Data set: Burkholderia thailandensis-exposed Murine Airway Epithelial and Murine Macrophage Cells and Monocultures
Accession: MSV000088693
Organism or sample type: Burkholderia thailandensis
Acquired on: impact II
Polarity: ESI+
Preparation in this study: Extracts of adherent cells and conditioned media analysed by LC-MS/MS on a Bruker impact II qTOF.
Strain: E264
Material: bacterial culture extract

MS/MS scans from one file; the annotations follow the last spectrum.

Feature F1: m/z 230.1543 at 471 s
117.0698(87) "C9H9+"
129.0713(77)
143.0863(50) "C11H11+ (loss of C4H9NO)"
144.0810(132) "C10H10N+ (loss of C5H10O)"
173.0840(639) "C11H11NO+•"
230.1544(999) "C15H20NO+ precursor"
Feature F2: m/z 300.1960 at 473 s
173.0839(303) "C11H11NO+•"
174.0892(58)
184.0759(130) "C12H10NO+"
186.0911(43) "C12H12NO+"
197.0835(323) "C13H11NO+•"
210.0919(165)
224.1073(153)
282.1856(999) "C19H24NO+ (loss of H2O)"
300.1964(562) "C19H26NO2+ precursor"
Feature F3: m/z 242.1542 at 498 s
130.0650(39) "C9H8N+"
159.0678(711) "C10H9NO+•"
173.0832(182) "C11H11NO+•"
184.0762(190) "C12H10NO+ (loss of C4H10)"
186.0912(71) "C12H12NO+ (loss of C4H8)"
198.0919(151) "C13H12NO+ (loss of C3H8)"
242.1540(999) "C16H20NO+ precursor"

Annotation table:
F1 (230.1543): Ion C15H20NO+, likely [M+H]+ of C15H19NO; structure open. Likely class: Quinolines and derivatives.
Possible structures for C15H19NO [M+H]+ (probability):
- 3-Methyl-2-pentyl-1H-quinolin-4-one, CCCCCc1[nH]c2ccccc2c(=O)c1C, p=0.11
- something else, p=0.89
F2 (300.1960): Ion C19H26NO2+, likely [M+H]+ of C19H25NO2; structure open. Likely class: Quinolines and derivatives.
Possible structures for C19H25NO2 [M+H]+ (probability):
- 2-[(E)-1-hydroxynon-2-enyl]-3-methyl-1H-quinolin-4-one, CCCCCCC=CC(O)c1[nH]c2ccccc2c(=O)c1C, p=0.06
- CCCCCC(O)C=CCc1[nH]c2ccccc2c(=O)c1C (in silico), p=0.06
- something else, p=0.88
F3 (242.1542): C16H19NO, [M+H]+: 2-(hept-2-en-1-yl)quinolin-4(1H)-one or an isomer (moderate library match). CCCCC=CCc1cc(=O)c2ccccc2[nH]1. (Organoheterocyclic compounds > Quinolines and derivatives)
